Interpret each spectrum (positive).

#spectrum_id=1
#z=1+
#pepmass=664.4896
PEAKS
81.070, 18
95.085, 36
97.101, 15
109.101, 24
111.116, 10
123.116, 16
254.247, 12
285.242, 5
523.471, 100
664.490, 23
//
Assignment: Lipid: PE 30:0 (C35H70NO8P, [M+H]+). Retention 13.7 min.
Peak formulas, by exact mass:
- m/z 664.490 C35H71NO8P+ (precursor)
- m/z 523.471 C33H63O4+
- m/z 285.242 C17H33O3+
- m/z 254.247 C16H32NO+
- m/z 123.116 C9H15+
- m/z 111.116 C8H15+
- m/z 109.101 C8H13+
- m/z 97.101 C7H13+
- m/z 95.085 C7H11+
- m/z 81.070 C6H9+

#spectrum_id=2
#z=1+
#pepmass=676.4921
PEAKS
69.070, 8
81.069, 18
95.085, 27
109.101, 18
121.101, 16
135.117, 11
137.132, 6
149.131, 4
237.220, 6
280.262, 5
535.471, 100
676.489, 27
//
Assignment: Lipid: PE 31:1 (C36H70NO8P, [M+H]+). Retention 13.7 min.
Peak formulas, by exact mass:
- m/z 676.489 C36H71NO8P+ (precursor)
- m/z 535.471 C34H63O4+
- m/z 137.132 C10H17+
- m/z 109.101 C8H13+
- m/z 95.085 C7H11+
- m/z 81.069 C6H9+
- m/z 69.070 C5H9+

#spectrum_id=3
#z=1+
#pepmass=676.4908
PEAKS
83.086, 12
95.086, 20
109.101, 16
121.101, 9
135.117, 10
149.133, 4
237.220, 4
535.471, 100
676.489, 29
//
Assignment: PE 31:1, C36H70NO8P, [M+H]+; phosphatidylethanolamine by its class-specific fragments. Retention 14.2 min.
Peak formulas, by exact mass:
- m/z 676.489 C36H71NO8P+ (precursor)
- m/z 535.471 C34H63O4+
- m/z 149.133 C11H17+
- m/z 109.101 C8H13+
- m/z 95.086 C7H11+
- m/z 83.086 C6H11+

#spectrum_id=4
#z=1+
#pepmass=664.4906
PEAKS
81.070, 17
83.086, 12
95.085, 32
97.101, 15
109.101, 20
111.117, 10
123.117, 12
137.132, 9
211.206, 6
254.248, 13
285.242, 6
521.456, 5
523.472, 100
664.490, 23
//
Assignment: Fragments are those of a phosphatidylethanolamine. Mass fits PE 30:0, C35H70NO8P, as [M+H]+. Retention 14.4 min.
Peak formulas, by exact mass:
- m/z 664.490 C35H71NO8P+ (precursor)
- m/z 523.472 C33H63O4+
- m/z 521.456 C33H61O4+
- m/z 285.242 C17H33O3+
- m/z 254.248 C16H32NO+
- m/z 211.206 C14H27O+
- m/z 137.132 C10H17+
- m/z 123.117 C9H15+
- m/z 111.117 C8H15+
- m/z 109.101 C8H13+
- m/z 97.101 C7H13+
- m/z 95.085 C7H11+
- m/z 83.086 C6H11+
- m/z 81.070 C6H9+

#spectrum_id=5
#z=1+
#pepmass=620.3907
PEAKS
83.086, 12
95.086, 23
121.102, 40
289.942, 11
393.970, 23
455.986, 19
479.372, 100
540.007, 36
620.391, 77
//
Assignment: Ion formula C31H59NO9P+; adduct and structure open. Likely class: Glycerophospholipids. (p = 0.90). Retention 15.0 min.
Peak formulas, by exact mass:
- m/z 620.391 C31H59NO9P+ (precursor)
- m/z 479.372 C29H51O5+
- m/z 95.086 C7H11+
- m/z 83.086 C6H11+

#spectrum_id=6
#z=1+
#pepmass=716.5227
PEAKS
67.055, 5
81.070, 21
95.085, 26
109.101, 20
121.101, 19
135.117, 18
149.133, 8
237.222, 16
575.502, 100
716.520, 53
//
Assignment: PE 34:2, C39H74NO8P, [M+H]+; phosphatidylethanolamine by its class-specific fragments. Retention 16.1 min.
Peak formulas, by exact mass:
- m/z 716.520 C39H75NO8P+ (precursor)
- m/z 575.502 C37H67O4+
- m/z 237.222 C16H29O+
- m/z 149.133 C11H17+
- m/z 109.101 C8H13+
- m/z 95.085 C7H11+
- m/z 81.070 C6H9+

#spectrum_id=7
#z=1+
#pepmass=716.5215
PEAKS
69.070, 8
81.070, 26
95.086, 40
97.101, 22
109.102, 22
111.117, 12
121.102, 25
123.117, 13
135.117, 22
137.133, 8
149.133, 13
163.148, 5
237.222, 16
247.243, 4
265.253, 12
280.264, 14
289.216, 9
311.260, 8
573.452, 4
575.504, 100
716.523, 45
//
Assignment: PE 34:2, C39H74NO8P, [M+H]+; phosphatidylethanolamine by its class-specific fragments. Retention 17.1 min.
Peak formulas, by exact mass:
- m/z 716.523 C39H75NO8P+ (precursor)
- m/z 575.504 C37H67O4+
- m/z 573.452 C36H61O5+
- m/z 289.216 C19H29O2+
- m/z 280.264 C18H34NO+
- m/z 265.253 C18H33O+
- m/z 237.222 C16H29O+
- m/z 163.148 C12H19+
- m/z 149.133 C11H17+
- m/z 137.133 C10H17+
- m/z 123.117 C9H15+
- m/z 111.117 C8H15+
- m/z 109.102 C8H13+
- m/z 97.101 C7H13+
- m/z 95.086 C7H11+
- m/z 81.070 C6H9+
- m/z 69.070 C5H9+

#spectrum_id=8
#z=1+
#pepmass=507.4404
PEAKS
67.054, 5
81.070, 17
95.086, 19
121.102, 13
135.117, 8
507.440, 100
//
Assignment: Tentative composition C32H59O4+. (p = 0.84). Retention 17.4 min.
Peak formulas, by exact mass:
- m/z 507.440 C32H59O4+ (precursor)
- m/z 95.086 C7H11+
- m/z 81.070 C6H9+
- m/z 67.054 C5H7+

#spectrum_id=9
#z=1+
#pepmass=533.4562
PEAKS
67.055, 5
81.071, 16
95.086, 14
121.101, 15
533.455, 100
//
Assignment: Ion formula C34H61O4+; adduct and structure open. (p = 0.97). Retention 17.4 min.
Peak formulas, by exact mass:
- m/z 533.455 C34H61O4+ (precursor)
- m/z 95.086 C7H11+
- m/z 81.071 C6H9+
- m/z 67.055 C5H7+

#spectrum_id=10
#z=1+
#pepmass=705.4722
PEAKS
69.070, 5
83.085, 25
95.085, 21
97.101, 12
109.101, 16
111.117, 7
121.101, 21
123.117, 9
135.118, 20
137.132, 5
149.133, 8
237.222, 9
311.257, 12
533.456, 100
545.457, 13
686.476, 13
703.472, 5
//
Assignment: Ion C37H70O10P+, likely [M+H]+ of C37H69O10P; structure open. Likely class: Glycerophospholipids. (p = 0.96). Retention 17.5 min.
Peak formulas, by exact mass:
- m/z 545.457 C35H61O4+
- m/z 533.456 C34H61O4+
- m/z 311.257 C19H35O3+
- m/z 149.133 C11H17+
- m/z 137.132 C10H17+
- m/z 123.117 C9H15+
- m/z 111.117 C8H15+
- m/z 109.101 C8H13+
- m/z 97.101 C7H13+
- m/z 95.085 C7H11+
- m/z 83.085 C6H11+
- m/z 69.070 C5H9+

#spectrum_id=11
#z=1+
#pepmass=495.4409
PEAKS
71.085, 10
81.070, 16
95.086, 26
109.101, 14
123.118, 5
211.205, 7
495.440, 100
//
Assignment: Ion formula C31H59O4+; adduct and structure open. Likely class: Glycerolipids. (p = 0.94). Retention 17.5 min.
Peak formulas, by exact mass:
- m/z 495.440 C31H59O4+ (precursor)
- m/z 211.205 C14H27O+
- m/z 123.118 C9H15+
- m/z 109.101 C8H13+
- m/z 95.086 C7H11+
- m/z 81.070 C6H9+
- m/z 71.085 C5H11+

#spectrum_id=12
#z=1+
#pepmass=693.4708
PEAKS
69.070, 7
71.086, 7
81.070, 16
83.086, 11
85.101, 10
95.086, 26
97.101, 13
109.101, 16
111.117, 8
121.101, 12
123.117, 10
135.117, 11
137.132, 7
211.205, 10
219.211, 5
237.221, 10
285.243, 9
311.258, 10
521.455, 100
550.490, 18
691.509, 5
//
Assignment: Ion C36H70O10P+, likely [M+H]+ of C36H69O10P; structure open. (p = 0.99). Retention 17.7 min.
Peak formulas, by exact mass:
- m/z 521.455 C33H61O4+
- m/z 311.258 C19H35O3+
- m/z 285.243 C17H33O3+
- m/z 237.221 C16H29O+
- m/z 219.211 C16H27+
- m/z 211.205 C14H27O+
- m/z 137.132 C10H17+
- m/z 123.117 C9H15+
- m/z 111.117 C8H15+
- m/z 109.101 C8H13+
- m/z 97.101 C7H13+
- m/z 95.086 C7H11+
- m/z 85.101 C6H13+
- m/z 83.086 C6H11+
- m/z 81.070 C6H9+
- m/z 71.086 C5H11+
- m/z 69.070 C5H9+

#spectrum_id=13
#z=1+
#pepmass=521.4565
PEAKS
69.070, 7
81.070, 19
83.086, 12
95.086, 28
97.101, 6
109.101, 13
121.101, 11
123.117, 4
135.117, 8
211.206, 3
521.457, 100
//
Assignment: Ion formula C33H61O4+; adduct and structure open. Likely class: Glycerolipids. (p = 1.00). Retention 17.8 min.
Peak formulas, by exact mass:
- m/z 521.457 C33H61O4+ (precursor)
- m/z 211.206 C14H27O+
- m/z 123.117 C9H15+
- m/z 109.101 C8H13+
- m/z 97.101 C7H13+
- m/z 95.086 C7H11+
- m/z 83.086 C6H11+
- m/z 81.070 C6H9+
- m/z 69.070 C5H9+

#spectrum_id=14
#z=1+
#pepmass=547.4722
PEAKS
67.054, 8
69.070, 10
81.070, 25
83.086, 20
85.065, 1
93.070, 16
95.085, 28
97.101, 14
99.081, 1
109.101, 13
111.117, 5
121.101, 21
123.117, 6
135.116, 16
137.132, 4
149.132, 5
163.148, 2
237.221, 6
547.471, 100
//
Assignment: Ion formula C35H63O4+; adduct and structure open. (p = 0.99). Retention 18.0 min.
Peak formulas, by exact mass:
- m/z 547.471 C35H63O4+ (precursor)
- m/z 237.221 C16H29O+
- m/z 163.148 C12H19+
- m/z 149.132 C11H17+
- m/z 137.132 C10H17+
- m/z 123.117 C9H15+
- m/z 111.117 C8H15+
- m/z 109.101 C8H13+
- m/z 99.081 C6H11O+
- m/z 97.101 C7H13+
- m/z 95.085 C7H11+
- m/z 93.070 C7H9+
- m/z 85.065 C5H9O+
- m/z 83.086 C6H11+
- m/z 81.070 C6H9+
- m/z 69.070 C5H9+
- m/z 67.054 C5H7+

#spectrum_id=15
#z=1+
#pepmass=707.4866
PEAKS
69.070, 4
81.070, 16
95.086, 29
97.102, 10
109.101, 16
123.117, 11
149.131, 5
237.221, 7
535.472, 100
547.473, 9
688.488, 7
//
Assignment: Ion C37H72O10P+, likely [M+H]+ of C37H71O10P; structure open. (p = 0.97). Retention 18.6 min.
Peak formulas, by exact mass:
- m/z 547.473 C35H63O4+
- m/z 535.472 C34H63O4+
- m/z 237.221 C16H29O+
- m/z 123.117 C9H15+
- m/z 109.101 C8H13+
- m/z 97.102 C7H13+
- m/z 95.086 C7H11+
- m/z 81.070 C6H9+
- m/z 69.070 C5H9+

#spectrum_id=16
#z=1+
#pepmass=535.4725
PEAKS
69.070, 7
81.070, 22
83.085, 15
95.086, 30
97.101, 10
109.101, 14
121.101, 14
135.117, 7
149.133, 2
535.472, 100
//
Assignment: Tentative composition C34H63O4+. Retention 18.7 min.
Peak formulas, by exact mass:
- m/z 535.472 C34H63O4+ (precursor)
- m/z 149.133 C11H17+
- m/z 109.101 C8H13+
- m/z 97.101 C7H13+
- m/z 95.086 C7H11+
- m/z 83.085 C6H11+
- m/z 81.070 C6H9+
- m/z 69.070 C5H9+

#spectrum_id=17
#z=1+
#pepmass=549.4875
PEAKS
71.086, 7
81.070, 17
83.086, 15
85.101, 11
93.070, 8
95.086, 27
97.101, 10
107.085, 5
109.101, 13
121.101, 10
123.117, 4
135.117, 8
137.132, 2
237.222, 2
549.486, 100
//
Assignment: Ion formula C35H65O4+; adduct and structure open. Likely class: Glycerolipids. (p = 1.00). Retention 19.2 min.
Peak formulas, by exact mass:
- m/z 549.486 C35H65O4+ (precursor)
- m/z 237.222 C16H29O+
- m/z 137.132 C10H17+
- m/z 123.117 C9H15+
- m/z 109.101 C8H13+
- m/z 107.085 C8H11+
- m/z 97.101 C7H13+
- m/z 95.086 C7H11+
- m/z 93.070 C7H9+
- m/z 85.101 C6H13+
- m/z 83.086 C6H11+
- m/z 81.070 C6H9+
- m/z 71.086 C5H11+

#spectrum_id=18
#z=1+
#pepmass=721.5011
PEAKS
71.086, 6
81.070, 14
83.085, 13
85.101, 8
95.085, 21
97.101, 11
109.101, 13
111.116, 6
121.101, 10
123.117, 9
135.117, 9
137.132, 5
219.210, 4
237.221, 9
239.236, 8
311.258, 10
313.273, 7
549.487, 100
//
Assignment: Ion C38H74O10P+, likely [M+H]+ of C38H73O10P; structure open. Likely class: Glycerophospholipids. (p = 0.95). Retention 19.3 min.
Peak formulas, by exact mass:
- m/z 549.487 C35H65O4+
- m/z 313.273 C19H37O3+
- m/z 311.258 C19H35O3+
- m/z 239.236 C16H31O+
- m/z 237.221 C16H29O+
- m/z 219.210 C16H27+
- m/z 137.132 C10H17+
- m/z 123.117 C9H15+
- m/z 111.116 C8H15+
- m/z 109.101 C8H13+
- m/z 97.101 C7H13+
- m/z 95.085 C7H11+
- m/z 85.101 C6H13+
- m/z 83.085 C6H11+
- m/z 81.070 C6H9+
- m/z 71.086 C5H11+

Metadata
Organism or sample type: Pseudoalteromonas
MS platform: impact II
Strain: Cnat-2-18
Extract: Lyophilized
Medium: broth
Data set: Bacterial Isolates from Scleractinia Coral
